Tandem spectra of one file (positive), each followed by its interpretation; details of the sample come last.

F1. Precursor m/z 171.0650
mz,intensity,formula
56.9650,62,
72.0443,31,
79.0541,60,C6H7+ (loss of C2H4O4)
81.0697,24,C6H9+ (loss of C2H2O4)
83.0853,21,C6H11+ (loss of C2O4)
89.0707,57,
97.9912,35,
107.0489,79,C7H7O+ (loss of CH2O2 + H2O)
107.0854,22,
111.0439,31,C6H7O2+ (loss of C2H4O2)
116.0016,29,
121.0282,100,C7H5O2+ (loss of CH6O2)
125.0231,46,C6H5O3+ (loss of C2H6O)
125.0594,38,C7H9O2+ (loss of CH2O2)
125.0958,22,
127.0225,25,
135.0438,58,C8H7O2+ (loss of 2 H2O)
136.0279,36,
148.0181,20,
153.0543,71,C8H9O3+ (loss of H2O)
153.0907,20,
171.0649,23,precursor
Result: Likely formula C8H10O4 ([M+H]+, ion C8H11O4+). Confidence 0.94. It comes off at 2.0 min.
Possible structures for C8H10O4 [M+H]+ (probability): 3,4-dihydroxyphenylglycol, OCC(O)c1ccc(O)c(O)c1: 17%; not listed: 83%

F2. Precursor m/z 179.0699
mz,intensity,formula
55.0180,6,C3H3O+
57.0337,7,C3H5O+
69.0335,5,C4H5O+
79.0541,11,C6H7+
81.0697,5,C6H9+ (loss of C4H2O3)
85.0283,11,C4H5O2+ (loss of C6H6O)
91.0541,10,C7H7+ (loss of C3H4O3)
95.0490,100,C6H7O+ (loss of C4H4O2)
105.0697,45,C8H9+ (loss of C2H2O3)
107.0489,13,C7H7O+ (loss of C3H4O2)
109.0283,7,C6H5O2+ (loss of C4H6O)
109.0646,5,C7H9O+ (loss of C3H2O2)
111.0439,8,C6H7O2+ (loss of C4H4O)
119.0489,33,C8H7O+ (loss of C2H4O2)
121.0281,5,C7H5O2+ (loss of C3H6O)
133.0646,48,C9H9O+ (loss of CH2O2)
135.0438,17,C8H7O2+ (loss of C2H4O)
137.0595,25,C8H9O2+ (loss of C2H2O)
151.0751,15,C9H11O2+ (loss of CO)
161.0594,100,C10H9O2+ (loss of H2O)
162.0629,6,
179.0699,73,precursor
Result: The ion is C10H11O3+. Confidence 1.00. It comes off at 2.0 min.

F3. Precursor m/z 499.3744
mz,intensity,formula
84.0807,6,C5H10N+
116.1068,100,C6H14NO+
123.1164,9,C9H15+
142.1224,7,C8H16NO+
184.1693,31,C11H22NO+
198.1847,6,C12H24NO+
202.1075,5,C9H16NO4+
302.1943,7,
324.2163,5,C18H30NO4+
399.2836,8,C21H39N2O5+
499.3731,72,precursor
Result: Likely formula C27H50N2O6 ([M+H]+, ion C27H51N2O6+). Confidence 0.93. It comes off at 2.0 min.

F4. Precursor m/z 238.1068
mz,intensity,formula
60.0445,21,C2H6NO+
84.0806,17,C5H10N+
95.0126,12,C5H3O2+
95.0489,51,C6H7O+
105.0697,11,C8H9+
106.0649,13,C7H8N+
107.0489,19,C7H7O+
112.0754,15,C6H10NO+
119.0489,15,C8H7O+
121.0282,12,C7H5O2+
133.0645,24,C9H9O+
134.0597,63,C8H8NO+
135.0438,52,C8H7O2+
138.0547,23,C7H8NO2+
152.0702,42,C8H10NO2+ (loss of C4H6O2)
160.0753,16,C10H10NO+ (loss of C2H6O3)
161.0593,40,C10H9O2+ (loss of C2H7NO2)
178.0858,35,C10H12NO2+ (loss of C2H4O2)
179.0699,24,C10H11O3+ (loss of C2H5NO)
196.0964,17,C10H14NO3+ (loss of C2H2O)
198.1121,11,
238.1068,100,precursor
Result: The ion is C12H16NO4+. Confidence 0.99. It comes off at 2.1 min.

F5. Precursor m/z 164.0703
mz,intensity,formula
55.0181,7,C3H3O+
69.0335,7,C4H5O+ (loss of C5H5NO)
79.0541,62,C6H7+ (loss of C3H3NO2)
91.0541,12,C7H7+ (loss of C2H3NO2)
93.0333,8,C6H5O+ (loss of C3H5NO)
93.0697,11,C7H9+ (loss of C2HNO2)
95.0490,11,C6H7O+ (loss of C3H3NO)
105.0334,8,C7H5O+ (loss of C2H5NO)
105.0697,10,C8H9+ (loss of CHNO2)
107.0489,17,C7H7O+ (loss of C2H3NO)
107.0853,7,
117.0697,30,
118.0728,5,
119.0490,6,C8H7O+ (loss of CH3NO)
119.0853,10,
121.0282,6,C7H5O2+ (loss of C2H5N)
121.0646,10,C8H9O+ (loss of HNCO)
123.0438,100,C7H7O2+ (loss of C2H3N)
135.0802,22,
145.0645,14,
147.0439,7,C9H7O2+ (loss of NH3)
164.0682,16,
Result: The ion is C9H10NO2+. Confidence 0.97. It comes off at 2.1 min.

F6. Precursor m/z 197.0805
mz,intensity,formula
57.0337,34,C3H5O+
67.0542,15,C5H7+
79.0541,21,C6H7+
81.0334,13,C5H5O+
81.0698,18,C6H9+
85.0283,13,C4H5O2+
95.0490,94,C6H7O+
97.0283,90,C5H5O2+
105.0697,16,C8H9+ (loss of C2H4O4)
107.0489,8,C7H7O+ (loss of C3H6O3)
109.0646,17,C7H9O+ (loss of C3H4O3)
113.0595,14,C6H9O2+ (loss of C4H4O2)
123.0438,100,C7H7O2+ (loss of C3H6O2)
125.0231,26,C6H5O3+ (loss of C4H8O)
133.0645,17,C9H9O+ (loss of CH2O2 + H2O)
137.0595,32,C8H9O2+ (loss of C2H4O2)
141.0543,9,C7H9O3+ (loss of C3H4O)
151.0750,14,C9H11O2+ (loss of CH2O2)
153.0907,15,C9H13O2+ (loss of CO2)
161.0594,18,C10H9O2+ (loss of 2 H2O)
179.0700,21,C10H11O3+ (loss of H2O)
197.0806,55,precursor
Result: The ion is C10H13O4+. Confidence 1.00. It comes off at 2.2 min.

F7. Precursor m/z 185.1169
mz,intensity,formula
57.0701,27,C4H9+
67.0542,27,C5H7+
79.0541,22,C6H7+
81.0697,100,C6H9+
85.0282,15,C4H5O2+
93.0697,30,C7H9+ (loss of C3H8O3)
95.0853,11,C7H11+ (loss of C3H6O3)
97.0646,12,C6H9O+ (loss of C4H8O2)
102.0548,25,
102.0911,27,
107.0853,15,C8H11+ (loss of C2H6O3)
121.0646,17,C8H9O+ (loss of C2H8O2)
121.1009,92,C9H13+ (loss of CH2O2 + H2O)
123.1165,29,C9H15+ (loss of CH2O3)
125.0594,37,C7H9O2+ (loss of C3H8O)
125.0958,12,C8H13O+ (loss of C2H4O2)
139.0751,40,C8H11O2+ (loss of C2H6O)
139.1113,11,C9H15O+ (loss of CH2O2)
149.0958,23,C10H13O+ (loss of 2 H2O)
167.0699,25,
167.1062,61,C10H15O2+ (loss of H2O)
185.1169,74,precursor
Result: Likely formula C10H16O3 ([M+H]+, ion C10H17O3+). Confidence 0.91. It comes off at 2.2 min.

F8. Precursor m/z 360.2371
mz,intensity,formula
76.0756,10,C3H10NO+
81.0698,7,C6H9+
84.0807,5,C5H10N+
116.1068,100,C6H14NO+
117.1101,3,
123.1166,24,C9H15+
142.1223,4,C8H16NO+
145.0494,5,C6H9O4+
161.0593,5,C10H9O2+
162.0627,3,
216.1227,10,C10H18NO4+
360.2371,73,precursor
Result: Likely formula C18H33NO6 ([M+H]+, ion C18H34NO6+). Confidence 0.94. It comes off at 2.2 min.

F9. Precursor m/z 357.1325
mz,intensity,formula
95.0490,11,C6H7O+
105.0697,17,C8H9+
119.0490,5,C8H7O+
133.0646,14,C9H9O+
161.0594,100,C10H9O2+
162.0629,5,
179.0699,5,C10H11O3+
Result: The ion is C20H21O6+. Confidence 1.00. It comes off at 2.3 min.

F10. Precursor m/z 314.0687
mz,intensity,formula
121.0282,17,C7H5O2+
134.0599,29,C8H8NO+
162.0369,23,C9H8NS+
176.0702,33,C10H10NO2+
190.0320,33,C10H8NOS+
190.0859,14,C11H12NO2+
194.0810,23,C10H12NO3+
202.0859,38,C12H12NO2+
204.0473,14,C11H10NOS+
208.0424,49,C10H10NO2S+
216.0655,16,C12H10NO3+ (loss of CH6O3S)
234.0760,16,C12H12NO4+ (loss of CH4O2S)
235.0294,15,C11H9NO3S+•
236.0372,34,C11H10NO3S+ (loss of C2H6O3)
246.0759,14,C13H12NO4+ (loss of H4O2S)
250.0529,40,C12H12NO3S+ (loss of CH2O2 + H2O)
252.0321,28,C11H10NO4S+ (loss of C2H6O2)
254.0475,14,C11H12NO4S+ (loss of C2H4O2)
268.0633,19,C12H14NO4S+ (loss of CH2O2)
270.0429,18,C11H12NO5S+ (loss of C2H4O)
278.0476,100,C13H12NO4S+ (loss of 2 H2O)
296.0583,30,C13H14NO5S+ (loss of H2O)
Result: Likely formula C13H15NO6S ([M+H]+, ion C13H16NO6S+). Confidence 0.83. It comes off at 2.3 min.

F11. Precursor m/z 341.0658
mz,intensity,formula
60.0446,2,
81.0696,2,
119.0468,2,
121.0259,8,C5H6NaO2+
142.9771,4,C3H4NaO3S+
143.9850,4,
144.9927,24,C3H6NaO3S+
165.0354,2,
170.0004,10,
191.0673,2,
201.0519,3,C10H10NaO3+
219.0623,60,C10H12NaO4+
220.0660,4,
221.0782,4,C10H14NaO4+
255.0300,2,
268.0371,8,C10H13NaO5S+•
298.2738,3,
341.0657,100,precursor
Result: Likely formula C13H18O7S ([M+Na]+, ion C13H18NaO7S+). Confidence 0.93. It comes off at 2.3 min.

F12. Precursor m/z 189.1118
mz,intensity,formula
55.0180,4,
79.0541,5,C6H7+
83.0854,6,C6H11+
85.0646,5,C5H9O+
87.0439,5,C4H7O2+
93.0697,6,C7H9+ (loss of C2H8O4)
95.0490,6,C6H7O+ (loss of C3H10O3)
97.0646,7,C6H9O+ (loss of C3H8O3)
97.1010,4,
101.0232,12,C4H5O3+ (loss of C5H12O)
101.0596,19,C5H9O2+ (loss of C4H8O2)
111.0802,62,C7H11O+ (loss of C2H6O3)
113.0595,15,C6H9O2+ (loss of C3H8O2)
113.9636,4,
115.0388,29,C5H7O3+ (loss of C4H10O)
121.0646,5,C8H9O+ (loss of CH8O3)
125.0960,4,C8H13O+ (loss of CH2O2 + H2O)
129.0544,7,C6H9O3+ (loss of C3H8O)
139.0751,100,C8H11O2+ (loss of CH6O2)
140.0784,5,
157.0856,33,C8H13O3+ (loss of CH4O)
189.1113,3,precursor
Result: Likely formula C9H16O4 ([M+H]+, ion C9H17O4+). Confidence 0.97. It comes off at 2.4 min.

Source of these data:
Organism: Alternaria
Instrument: Q Exactive
Preparation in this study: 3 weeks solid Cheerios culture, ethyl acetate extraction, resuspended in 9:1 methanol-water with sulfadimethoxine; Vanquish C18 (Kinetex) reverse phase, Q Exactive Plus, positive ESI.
Time: 3 weeks
Method: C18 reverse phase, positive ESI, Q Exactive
Material: fungal culture extract
Extract: ethyl acetate
Project: Chemical and Genetic Fungal Diversity
